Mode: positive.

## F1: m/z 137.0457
LARGE (20-100%) at m/z 137.046 [C5H5N4O+ (precursor)].
SMALL (0-20%) at m/z 110.035 [C4H4N3O+ loss of HCN],119.035 [C5H3N4+ loss of H2O],56.965,94.040 [C4H4N3+ loss of HNCO],118.920.
Annotation: Likely formula C5H4N4O ([M+H]+, ion C5H5N4O+). Eluted at 22 s.
Candidates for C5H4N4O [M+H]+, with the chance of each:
  Hypoxanthine, Oc1ncnc2nc[nH]c12: 0.41
  Allopurinol, Oc1ncnc2n[nH]cc12: 0.12
  2-Hydroxypurine, O=c1ncc2[nH]cnc2[nH]1: 0.05
  not listed: 0.42

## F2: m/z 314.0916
LARGE (20-100%) at m/z 136.062 [C5H6N5+ protonated adenine],97.028 [C5H5O2+].
SMALL (0-20%) at m/z 314.093 [C11H16N5O4S+ (precursor)],143.016 [C6H7O2S+ loss of C5H9N5O2],164.057 [C6H6N5O+ loss of C5H10O3S],296.081,178.073 [C7H8N5O+ loss of C4H8O3S],123.147,251.867,65.891.
Annotation: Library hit: 5'-Deoxy-5'-(methylsulfinyl)adenosine; C11H15N5O4S; [M+H]+; CS(=O)CC1OC(n2cnc3c(N)ncnc32)C(O)C1O. Eluted at 24 s.

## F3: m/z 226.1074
LARGE (20-100%) at m/z 208.097 [C11H14NO3+ loss of H2O],166.086 [C9H12NO2+ loss of C2H4O2],168.065 [C8H10NO3+ loss of C3H6O],226.108 [C11H16NO4+ (precursor)],150.055 [C8H8NO2+ loss of C3H8O2].
SMALL (0-20%) at m/z 148.076 [C9H10NO+ loss of C2H6O3],190.086 [C11H12NO2+ loss of 2 H2O],209.128,84.081,79.938.
Annotation: Likely formula C11H15NO4 ([M+H]+, ion C11H16NO4+). Class: Pyridines and derivatives. Eluted at 25 s.
Candidates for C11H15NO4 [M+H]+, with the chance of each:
  CCC1OCc2c(CO)cnc(CO)c2O1: 0.17
  CC(=O)CC(O)c1c(CO)cnc(C)c1O (in silico): 0.11
  CC1(C)OCc2c(CO)cnc(CO)c2O1: 0.03
  not listed: 0.69

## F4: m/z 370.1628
LARGE (20-100%) at m/z 229.143 [C12H21O4+ loss of C2H8NO4P],109.101 [C8H13+],173.117 [C9H17O3+ loss of C5H12NO5P],67.055 [C5H7+].
SMALL (0-20%) at m/z 155.107 [C9H15O2+],180.140,233.137 [C11H21O5+ loss of C3H8NO3P],109.067,199.822,160.178,239.785,200.186,72.888,65.079,57.034 [C3H5O+].
Annotation: The ion is C14H29NO8P+. Eluted at 152 s.

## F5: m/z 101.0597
LARGE (20-100%) at m/z 55.055 [C4H7+ loss of CH2O2],59.050 [C3H7O+ loss of C2H2O],83.049 [C5H7O+ loss of H2O],101.060 [C5H9O2+ (precursor)].
Annotation: Likely formula C5H8O2 ([M+H]+, ion C5H9O2+). Class: Lactones. Eluted at 160 s.
Candidates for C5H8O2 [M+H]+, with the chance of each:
  5-valerolactone, O=C1CCCCO1: 0.24
  pent-2-enoic acid, CCC=CC(=O)O: 0.09
  4-ethyloxetan-2-one, CCC1CC(=O)O1: 0.05
  not listed: 0.62

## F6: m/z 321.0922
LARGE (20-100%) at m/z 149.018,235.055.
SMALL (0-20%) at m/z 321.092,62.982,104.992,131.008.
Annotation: No confident match or formula. Eluted at 187 s.

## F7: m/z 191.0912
LARGE (20-100%) at m/z 87.044 [C4H7O2+ loss of C4H8O3],105.055 [C4H9O3+ loss of C4H6O2].
SMALL (0-20%) at m/z 69.034 [C4H5O+ loss of C4H10O4],74.060,163.111,116.966,96.070,109.036,83.946,59.914.
Annotation: Likely formula C8H14O5 ([M+H]+, ion C8H15O5+). Eluted at 189 s.
Candidates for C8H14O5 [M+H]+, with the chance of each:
  CC(O)CC(=O)OC(C)CC(=O)O: 0.21
  not listed: 0.79

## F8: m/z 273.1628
LARGE (20-100%) at m/z 273.163 [C13H25N2O2S+ (precursor)],117.048 [C4H9N2S+ loss of C9H16O2],58.066 [C3H8N+].
SMALL (0-20%) at m/z 216.106 [C10H18NO2S+ loss of C3H7N],83.060 [C4H7N2+ loss of C9H18O2S],105.033 [C7H5O+ loss of C6H20N2OS],139.111 [C9H15O+ loss of C4H10N2OS],100.021 [C4H6NS+ loss of C9H19NO2],69.070 [C5H9+],234.916,256.137 [C13H22NO2S+ loss of NH3].
Annotation: Best ion formula, uncertain: C13H25N2O2S+. Eluted at 204 s.

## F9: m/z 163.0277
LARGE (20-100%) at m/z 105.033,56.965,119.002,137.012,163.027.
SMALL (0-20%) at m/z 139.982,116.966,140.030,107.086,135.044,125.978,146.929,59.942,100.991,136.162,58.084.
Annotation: Unknown. Eluted at 207 s.

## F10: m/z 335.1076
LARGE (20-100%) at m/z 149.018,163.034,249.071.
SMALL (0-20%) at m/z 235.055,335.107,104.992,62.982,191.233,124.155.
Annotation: No annotation. Eluted at 212 s.

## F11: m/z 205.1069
LARGE (20-100%) at m/z 59.050 [C3H7O+ loss of C6H10O4],87.044 [C4H7O2+ loss of C5H10O3],101.060 [C5H9O2+ loss of C4H8O3],119.070 [C5H11O3+ loss of C4H6O2].
SMALL (0-20%) at m/z 69.034 [C4H5O+ loss of C5H12O4],113.964,131.974,105.055 [C4H9O3+ loss of C5H8O2],164.040,174.078,106.893.
Annotation: Likely formula C9H16O5 ([M+H]+, ion C9H17O5+). Eluted at 225 s.
Candidates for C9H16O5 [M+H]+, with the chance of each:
  [(2R)-4-methoxy-4-oxobutan-2-yl] (3R)-3-hydroxybutanoate, COC(=O)CC(C)OC(=O)CC(C)O (in silico): 0.11
  not listed: 0.89

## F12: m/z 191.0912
LARGE (20-100%) at m/z 87.044 [C4H7O2+ loss of C4H8O3].
SMALL (0-20%) at m/z 105.055 [C4H9O3+ loss of C4H6O2],69.034 [C4H5O+ loss of C4H10O4],173.132,107.086,133.101,109.101,121.101,167.978,149.096,122.830.
Annotation: Likely formula C8H14O5 ([M+H]+, ion C8H15O5+). Eluted at 226 s.
Candidates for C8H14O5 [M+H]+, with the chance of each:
  CC(O)CC(=O)OC(C)CC(=O)O: 0.21
  not listed: 0.79

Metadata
Source given for the study: environmental samples
Instrument: Q Exactive
Method: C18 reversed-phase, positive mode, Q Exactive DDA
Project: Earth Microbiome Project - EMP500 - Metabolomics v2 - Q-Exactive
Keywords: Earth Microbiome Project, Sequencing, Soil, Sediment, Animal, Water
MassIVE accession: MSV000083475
